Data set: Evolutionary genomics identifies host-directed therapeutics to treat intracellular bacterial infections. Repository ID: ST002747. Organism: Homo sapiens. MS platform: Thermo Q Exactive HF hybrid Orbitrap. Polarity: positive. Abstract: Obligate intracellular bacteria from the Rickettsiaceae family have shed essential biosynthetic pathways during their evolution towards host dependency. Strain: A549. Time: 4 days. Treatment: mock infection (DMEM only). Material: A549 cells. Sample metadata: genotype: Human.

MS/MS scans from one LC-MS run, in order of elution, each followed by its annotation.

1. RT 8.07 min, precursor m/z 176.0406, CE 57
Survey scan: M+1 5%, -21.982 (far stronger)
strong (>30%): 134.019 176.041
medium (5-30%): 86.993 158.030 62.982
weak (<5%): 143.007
No annotation.

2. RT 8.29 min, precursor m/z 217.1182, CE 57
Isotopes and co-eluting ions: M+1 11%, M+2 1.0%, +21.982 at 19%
strong (>30%): 70.065 [C4H8N+] 116.071 [C5H10NO2+] 217.118 [precursor]
medium (5-30%): 74.060 [C3H8NO+] 56.050 [C3H6N+]
weak (<5%): 199.108
Likely formula C9H16N2O4 ([M+H]+, ion C9H17N2O4+). Class: Carboxylic acids and derivatives.
Possible structures for C9H16N2O4 [M+H]+ (probability): prolylthreonine, CC(O)C(NC(=O)C1CCCN1)C(=O)O 0.47 | H-thr-pro-oh, CC(O)C(N)C(=O)N1CCCC1C(=O)O 0.04 | not listed 0.49

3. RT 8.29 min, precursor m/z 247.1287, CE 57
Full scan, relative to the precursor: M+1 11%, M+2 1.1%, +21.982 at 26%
strong (>30%): 72.081 [C4H10N+ valine immonium]
medium (5-30%): 148.060 [C5H10NO4+ (piece *NC(CCC(=O)O)C(=O)O)] 55.054 [C4H7+] 247.129 [precursor] 84.044 [C4H6NO+]
weak (<5%): 57.057 130.050 [C5H8NO3+] 102.055 [C4H8NO2+] 56.050
C10H18N2O5, seen as [M+H]+. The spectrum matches Val-Glu, CC(C)C(N)C(=O)NC(CCC(=O)O)C(=O)O (MSI level 2). Class: Organic acids and derivatives > Carboxylic acids and derivatives.

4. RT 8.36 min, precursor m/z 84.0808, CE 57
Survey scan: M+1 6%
strong (>30%): 84.081 [precursor] 56.050 [C3H6N+ (C2H4 lost)]
weak (<5%): 55.054 [C4H7+ (CH3N lost)] 67.054 [C5H7+ (NH3 lost)]
The ion is C5H10N+. May be an in-source fragment.

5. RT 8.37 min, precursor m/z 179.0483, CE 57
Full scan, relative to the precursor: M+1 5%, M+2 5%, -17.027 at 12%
strong (>30%): 76.022 [C2H6NS+] 58.995 [C2H3S+]
medium (5-30%): 116.016 [C4H6NOS+ (CH5NO2 lost)] 162.022 144.011
weak (<5%): 86.990 [C3H3OS+ (C2H8N2O2 lost)] 179.048 [precursor] 88.022 [C3H6NS+ (C2H5NO3 lost)]
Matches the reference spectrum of Cys-gly. Formula C5H10N2O3S, ion [M+H]+, structure NC(CS)C(=O)NCC(=O)O. Regioisomers cannot be ruled out by MS2.

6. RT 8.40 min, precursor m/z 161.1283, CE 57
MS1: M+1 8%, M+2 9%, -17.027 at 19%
strong (>30%): 84.081 [C5H10N+ (C2H7NO2 lost)]
medium (5-30%): 144.102 [C7H14NO2+ (NH3 lost)] 56.050 [C3H6N+]
weak (<5%): 161.128 [precursor] 67.054
The ion is C7H17N2O2+. Class: Carboxylic acids and derivatives.

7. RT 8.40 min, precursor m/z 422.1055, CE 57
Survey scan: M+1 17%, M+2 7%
strong (>30%): 422.105 [precursor]
medium (5-30%): 100.076 [C5H10NO+]
weak (<5%): 295.121 316.007 165.024 62.076 221.106
Gal.beta.1-4GlcNAc, CC(=O)NC1C(O)OC(CO)C(OC2OC(CO)C(O)C(O)C2O)C1O or a close isomer (C14H25NO11, [M+K]+). Class: Organooxygen compounds. This ion alone may not settle the call.

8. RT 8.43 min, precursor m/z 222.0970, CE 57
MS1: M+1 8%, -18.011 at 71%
strong (>30%): 138.055 [C7H8NO2+ (CH8O4 lost)] 204.086 [C8H14NO5+ (H2O lost)] 126.055 [C6H8NO2+ (C2H8O4 lost)] 168.065 [C8H10NO3+ (3 H2O lost)] 186.076 [C8H12NO4+ (2 H2O lost)]
medium (5-30%): 96.044 [C5H6NO+] 144.065 [C6H10NO3+ (C2H6O3 lost)] 84.044 [C4H6NO+] 98.060 [C5H8NO+] 56.050 [C3H6N+] 97.028 [C5H5O2+]
weak (<5%): 81.034 [C5H5O+] 80.049 [C5H6N+] 53.039
C8H15NO6, seen as [M+H]+. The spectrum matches N-acetylglucosamine, CC(O)=NC1C(O)OC(CO)C(O)C1O (MSI level 2). Ambiguous: N-Acetyl-D-Mannosamine (CC(=O)NC(C=O)C(O)C(O)C(O)CO) fits too. Class: Organic oxygen compounds / Organooxygen compounds.

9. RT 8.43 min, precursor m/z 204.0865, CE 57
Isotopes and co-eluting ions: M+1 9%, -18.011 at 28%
strong (>30%): 138.055 [C7H8NO2+ (CH6O3 lost)] 126.055 [C6H8NO2+ (C2H6O3 lost)]
medium (5-30%): 144.065 [C6H10NO3+ (C2H4O2 lost)] 96.044 [C5H6NO+] 84.044 [C4H6NO+] 168.065 [C8H10NO3+ (2 H2O lost)] 186.076 [C8H12NO4+ (H2O lost)] 98.060 [C5H8NO+] 101.017 204.085 [precursor] 97.028 [C5H5O2+] 69.033 [C4H5O+] 81.033 [C5H5O+] 56.050 [C3H6N+]
The ion is C8H14NO5+. Class: Organooxygen compounds.

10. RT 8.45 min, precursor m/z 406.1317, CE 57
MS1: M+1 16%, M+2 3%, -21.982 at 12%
strong (>30%): 406.132 [precursor]
weak (<5%): 305.084 [C10H18NaO9+] 226.068 [C8H13NNaO5+] 244.079 [C8H15NNaO6+] 388.120 203.052 [C6H12NaO6+] 245.064 [C8H14NaO7+] 222.253
C14H25NO11, seen as [M+Na]+. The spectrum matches Gal.beta.1-4GlcNAc, CC(=O)NC1C(O)OC(CO)C(OC2OC(CO)C(O)C(O)C2O)C1O (MSI level 2). Isomers are not excluded.

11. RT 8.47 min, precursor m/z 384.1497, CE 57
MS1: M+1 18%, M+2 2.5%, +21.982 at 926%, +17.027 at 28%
strong (>30%): 138.055 [C7H8NO2+] 204.087 [C8H14NO5+] 96.044 [C5H6NO+]
medium (5-30%): 126.055 [C6H8NO2+] 168.066 [C8H10NO3+] 84.044 [C4H6NO+] 186.076 [C8H12NO4+] 144.066 [C6H10NO3+] 222.097 [C8H16NO6+] 69.033 [C4H5O+] 98.060 [C5H8NO+] 366.139 [C14H24NO10+ (H2O lost)] 85.028 [C4H5O2+] 97.028 [C5H5O2+]
Level 2: Gal.beta.1-4GlcNAc | C14H25NO11 | [M+H]+ | C1(O)OC(CO)C(OC2OC(CO)C(O)C(O)C2O)C(O)C1NC(C)=O A positional isomer or stereoisomer could give the same spectrum.

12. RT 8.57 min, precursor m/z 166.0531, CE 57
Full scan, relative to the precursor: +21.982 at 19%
strong (>30%): 74.024 [C2H4NO2+ (C3H8OS lost)] 56.050 [C3H6N+]
medium (5-30%): 102.055 [C4H8NO2+ (piece *CCC(N)C(=O)O)] 149.027 [C5H9O3S+ (NH3 lost)] 75.026 166.054 [precursor] 120.080 86.096
weak (<5%): 74.060 [C3H8NO+ (C2H4O2S lost)] 58.065 116.925 125.871 69.034 92.047
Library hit: Methionine sulfoxide; C5H11NO3S; [M+H]+; CS(=O)CCC(N)C(=O)O. Compound class: Organic acids and derivatives > Carboxylic acids and derivatives.

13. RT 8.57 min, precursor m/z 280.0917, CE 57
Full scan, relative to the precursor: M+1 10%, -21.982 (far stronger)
strong (>30%): 280.092 [precursor] 221.018 [C5H11NaO6P+ (piece *CCOP(=O)([O-])OCC(O)CO)] 104.107 [C5H14NO+ choline]
medium (5-30%): 86.096 [C5H12N+] 71.073
weak (<5%): 60.081 [C3H10N+ protonated trimethylamine] 56.050
[M+Na]+, C8H20NO6P, C[N+](C)(C)CCOP(=O)([O-])OCC(O)CO, Glycero-3-phosphocholine [level 2]. (Lipids and lipid-like molecules > Glycerophospholipids)

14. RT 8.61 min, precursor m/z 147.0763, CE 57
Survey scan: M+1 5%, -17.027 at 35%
strong (>30%): 84.044 [C4H6NO+ (CH5NO2 lost)] 130.050 [C5H8NO3+ (NH3 lost)]
medium (5-30%): 56.050 [C3H6N+ (C2H5NO3 lost)]
weak (<5%): 101.071 [C4H9N2O+ (CH2O2 lost)] 147.076 [precursor] 102.055 [C4H8NO2+ (CH3NO lost)]
Glutamine, C5H10N2O3, [M+H]+, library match (level 2). SMILES N=C(O)CCC(N)C(=O)O

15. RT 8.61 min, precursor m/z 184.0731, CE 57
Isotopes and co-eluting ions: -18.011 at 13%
strong (>30%): 184.073 [precursor] 86.096 [C5H12N+ (H3PO4 lost)] 125.000 [C2H6O4P+ (C3H9N lost)]
medium (5-30%): 98.984 [H4O4P+ (C5H11N lost)] 71.073 60.081 [C3H10N+]
weak (<5%): 56.050 [C3H6N+] 104.107 [C5H14NO+ (HPO3 lost)] 58.065 [C3H8N+]
The ion is C5H15NO4P+.

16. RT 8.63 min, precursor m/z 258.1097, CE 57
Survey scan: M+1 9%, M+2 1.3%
strong (>30%): 104.107 [C5H14NO+] 125.000 [C2H6O4P+] 258.110 [precursor] 86.096 [C5H12N+] 98.984 [H4O4P+]
medium (5-30%): 60.081 [C3H10N+] 71.073 184.073 [C5H15NO4P+ (C3H6O2 lost)]
weak (<5%): 56.050 [C3H6N+] 58.065 [C3H8N+]
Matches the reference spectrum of Glycero-3-phosphocholine. Formula C8H20NO6P, ion [M+H]+, structure C(O)(CO)COP(=O)([O-])OCC[N+](C)(C)C. Class: Lipids and lipid-like molecules > Glycerophospholipids.

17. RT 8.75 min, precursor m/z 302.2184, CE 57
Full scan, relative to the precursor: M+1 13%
strong (>30%): 302.218 [precursor] 72.081 [C4H10N+] 70.065 [C4H8N+]
medium (5-30%): 203.150 [C8H19N4O2+ (C5H9NO lost)] 55.054 [C4H7+] 71.061 88.087 [C3H10N3+] 116.070 [C5H10NO2+]
weak (<5%): 155.081 127.087 [C6H11N2O+] 158.129 [C7H16N3O+] 170.129 [C8H16N3O+] 257.160 [C11H21N4O3+ (C2H7N lost)] 142.097 [C6H12N3O+]
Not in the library, but it fragments like Valylarginine (CC(C)C(N)C(=O)NC(CCCN=C(N)N)C(=O)O) offset by +28.0313 = +C2H4. So [M+H]+ of C13H27N5O3. The formula is firmer than the structure.

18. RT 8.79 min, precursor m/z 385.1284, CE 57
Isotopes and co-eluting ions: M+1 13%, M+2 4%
strong (>30%): 136.062 [C5H6N5+ protonated adenine] 88.021 [C3H6NS+] 134.027 [C4H8NO2S+ (piece *SCCC(N)C(=O)O)]
medium (5-30%): 250.074 [C9H16NO5S+ (piece *C1OC(CSCCC(N)C(=O)O)C(O)C1O)] 385.129 [precursor] 119.035 [C5H3N4+] 137.046 [C5H5N4O+] 214.969
weak (<5%): 70.065 61.011 97.028 [C5H5O2+] 142.948
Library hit: S-adenosylhomocysteine; C14H20N6O5S; [M+H]+; Nc1ncnc2c1ncn2C1OC(CSCCC(N)C(=O)O)C(O)C1O.

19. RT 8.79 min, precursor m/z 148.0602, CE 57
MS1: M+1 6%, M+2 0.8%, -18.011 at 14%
strong (>30%): 84.044 [C4H6NO+ (CH2O2 + H2O lost)]
medium (5-30%): 102.055 [C4H8NO2+ (CH2O2 lost)] 56.050 [C3H6N+ (C2H4O4 lost)] 130.050 [C5H8NO3+ (H2O lost)]
weak (<5%): 148.061 [precursor] 85.028
glutamic acid, NC(CCC(=O)O)C(=O)O; C5H9NO4, [M+H]+. No standard was run. Class: Carboxylic acids and derivatives.
Possible structures for C5H9NO4 [M+H]+ (probability): glutamic acid, NC(CCC(=O)O)C(=O)O 0.93 | not listed 0.07

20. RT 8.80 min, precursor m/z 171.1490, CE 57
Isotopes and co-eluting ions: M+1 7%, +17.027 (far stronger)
strong (>30%): 100.076 [C5H10NO+ (C4H9N lost)] 171.149 [precursor]
medium (5-30%): 72.044 [C3H6NO+ (C6H13N lost)]
weak (<5%): 84.044 [C4H6NO+ (C5H13N lost)] 58.065 [C3H8N+] 98.984 89.071 130.050 55.055
The ion is C9H19N2O+.

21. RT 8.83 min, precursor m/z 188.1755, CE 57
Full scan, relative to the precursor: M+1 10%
strong (>30%): 72.081 [C4H10N+ (piece *CCCCN)] 100.076 [C5H10NO+ (piece *CCCNC(C)=O)]
medium (5-30%): 188.176 [precursor] 171.149 [C9H19N2O+ (NH3 lost)] 117.102 [C5H13N2O+ (piece *NCCCNC(C)=O)]
weak (<5%): 58.065 [C3H8N+] 72.044 [C3H6NO+]
C9H21N3O, seen as [M+H]+. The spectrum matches N1-Acetylspermidine, CC(=O)NCCCNCCCCN (MSI level 2). Belongs to Carboximidic acids and derivatives.

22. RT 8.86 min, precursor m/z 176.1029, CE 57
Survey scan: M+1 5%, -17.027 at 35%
strong (>30%): 70.065 [C4H8N+] 159.076 [C6H11N2O3+ (NH3 lost)] 113.071 [C5H9N2O+ (CH5NO2 lost)]
medium (5-30%): 115.086 [C5H11N2O+ (CH3NO2 lost)] 116.071 [C5H10NO2+ (piece *CCCC(N)C(=O)O)] 114.055 [C5H8NO2+ (CH6N2O lost)]
weak (<5%): 176.104 [precursor]
C6H13N3O3, seen as [M+H]+. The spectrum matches Citrulline, NC(=O)NCCCC(N)C(=O)O (MSI level 2). Belongs to Carboxylic acids and derivatives.

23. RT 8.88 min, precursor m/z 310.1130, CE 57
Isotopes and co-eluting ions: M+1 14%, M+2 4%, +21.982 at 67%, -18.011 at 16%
strong (>30%): 274.092 [C11H16NO7+ (2 H2O lost)] 121.028 [C7H5O2+]
medium (5-30%): 292.103 [C11H18NO8+ (H2O lost)] 167.034 [C8H7O4+] 197.044 [C9H9O5+] 68.050 [C4H6N+] 60.045 [C2H6NO+] 232.081 [C9H14NO6+ (C2H6O3 lost)] 65.039 [C5H5+] 256.081 [C11H14NO6+ (3 H2O lost)] 84.044 [C4H6NO+] 96.044 [C5H6NO+] 112.039 [C5H6NO2+] 151.039 [C8H7O3+]
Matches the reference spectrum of N-acetylneuraminate. Formula C11H19NO9, ion [M+H]+, structure CC(=O)NC1C(O)CC(O)(C(=O)O)OC1C(O)C(O)CO. Could also be Aceneuramic acid (CC(=O)NC(C(O)CC(=O)C(=O)O)C(O)C(O)C(O)CO).

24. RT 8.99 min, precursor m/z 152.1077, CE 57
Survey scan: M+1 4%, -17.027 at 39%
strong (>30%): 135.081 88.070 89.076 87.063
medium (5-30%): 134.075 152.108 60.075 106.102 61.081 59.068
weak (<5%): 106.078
No annotation.

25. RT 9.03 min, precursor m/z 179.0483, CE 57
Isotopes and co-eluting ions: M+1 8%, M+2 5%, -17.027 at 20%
strong (>30%): 76.022 [C2H6NS+] 58.995 [C2H3S+]
medium (5-30%): 116.016 [C4H6NOS+ (CH5NO2 lost)] 162.022 144.011
weak (<5%): 86.990 [C3H3OS+ (C2H8N2O2 lost)] 179.048 [precursor]
[M+H]+, C5H10N2O3S, NC(CS)C(=O)NCC(=O)O, Cys-gly [level 2]

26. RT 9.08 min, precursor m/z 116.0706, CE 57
strong (>30%): 70.065 [C4H8N+ (CH2O2 lost)] 116.071 [precursor]
medium (5-30%): 72.044 [C3H6NO+ (C2H4O lost)]
weak (<5%): 58.995 74.096 78.970 61.015
The ion is C5H10NO2+. Class: Carboxylic acids and derivatives. May be an in-source fragment.

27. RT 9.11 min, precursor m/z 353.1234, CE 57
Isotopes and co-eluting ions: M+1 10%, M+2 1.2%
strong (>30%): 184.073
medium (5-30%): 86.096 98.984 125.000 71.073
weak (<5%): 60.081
Not annotated.

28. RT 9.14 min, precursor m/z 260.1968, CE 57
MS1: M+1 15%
strong (>30%): 84.081 [C5H10N+] 260.197 [precursor]
medium (5-30%): 129.102 [C6H13N2O+] 147.113 [C6H15N2O2+] 86.096 [C5H12N+] 130.086 [C6H12NO2+] 243.170 [C12H23N2O3+ (NH3 lost)] 242.185 [C12H24N3O2+ (H2O lost)] 56.050 [C3H6N+]
weak (<5%): 101.107 [C5H13N2+]
H-Lys-Leu-OH, C12H25N3O3, [M+H]+, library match (level 2). SMILES CC(C)CC(NC(=O)C(N)CCCCN)C(=O)O The spectrum does not separate it from isoleucyl-lysine (CCC(C)C(N)C(=O)NC(CCCCN)C(=O)O). Compound class: Organic acids and derivatives / Carboxylic acids and derivatives.

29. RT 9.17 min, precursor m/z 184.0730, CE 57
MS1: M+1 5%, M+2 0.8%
strong (>30%): 184.073 [precursor] 86.096 [C5H12N+ (H3PO4 lost)] 125.000 [C2H6O4P+ (C3H9N lost)] 98.984 [H4O4P+ (C5H11N lost)]
medium (5-30%): 71.073 60.081 [C3H10N+]
weak (<5%): 56.050 [C3H6N+] 58.065 [C3H8N+] 104.107 [C5H14NO+ (HPO3 lost)]
The ion is C5H15NO4P+. Co-elutes with 27, which gives this ion as a fragment: possibly formed in the source.

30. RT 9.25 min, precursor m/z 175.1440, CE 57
strong (>30%): 84.081 [C5H10N+ (C3H9NO2 lost)] 130.086 [C6H12NO2+ (C2H7N lost)] 175.144 [precursor]
medium (5-30%): 130.123 [C7H16NO+ (CH3NO lost)] 56.050 [C3H6N+] 98.984 67.054 [C5H7+]
weak (<5%): 85.065 [C5H9O+ (C3H10N2O lost)]
Level 2: N6,N6-Dimethyllysine | C8H18N2O2 | [M+H]+ | CN(C)CCCCC(N)C(=O)O

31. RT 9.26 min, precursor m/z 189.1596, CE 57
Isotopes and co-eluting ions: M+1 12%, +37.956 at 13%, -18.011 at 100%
strong (>30%): 84.081 [C5H10N+] 130.086 [C6H12NO2+ (C3H9N lost)] 189.160 [precursor]
medium (5-30%): 60.081 [C3H10N+ protonated trimethylamine] 70.065 67.054 [C5H7+] 56.050 [C3H6N+]
weak (<5%): 74.071 116.071 144.138 [C8H18NO+ (CH3NO lost)] 144.113
[M+H]+, C9H20N2O2, C[N+](C)(C)CCCCC(N)C(=O)[O-], Nepsilon,nepsilon,nepsilon-trimethyllysine [level 2]

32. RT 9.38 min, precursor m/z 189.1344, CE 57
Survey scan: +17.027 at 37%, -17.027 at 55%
strong (>30%): 84.081 [C5H10N+] 189.135 [precursor] 130.086 [C6H12NO2+ (piece *CCCCC(N)C(=O)O)]
medium (5-30%): 144.113 [C6H14N3O+ (CH3NO lost)] 60.081 67.054 [C5H7+] 172.108 [C7H14N3O2+ (NH3 lost)] 56.050 [C3H6N+]
weak (<5%): 86.096 [C5H12N+] 60.056 85.065 [C5H9O+]
[M+H]+ of Homoarginine (C7H16N4O2); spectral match. N=C(N)NCCCCC(N)C(=O)O

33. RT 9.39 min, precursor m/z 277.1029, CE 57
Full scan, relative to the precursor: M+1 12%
strong (>30%): 84.044 [C4H6NO+] 148.060 [C5H10NO4+ (piece *NC(CCC(=O)O)C(=O)O)]
medium (5-30%): 130.050 [C5H8NO3+ (piece *C(=O)CCC(N)C(=O)O)] 277.103 [precursor] 102.055 [C4H8NO2+ (piece *CCC(N)C(=O)O)] 56.050 [C3H6N+] 168.066 [C8H10NO3+] 260.076 [C10H14NO7+ (NH3 lost)]
weak (<5%): 214.071 [C9H12NO5+ (CH5NO2 lost)] 85.028 [C4H5O2+]
C10H16N2O7, seen as [M+H]+. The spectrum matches .gamma.-Glutamyl-L-glutamic Acid, O=C(O)CCC(NC(=O)CCC(N)C(=O)O)C(=O)O (MSI level 2). (Organic acids and derivatives > Carboxylic acids and derivatives)
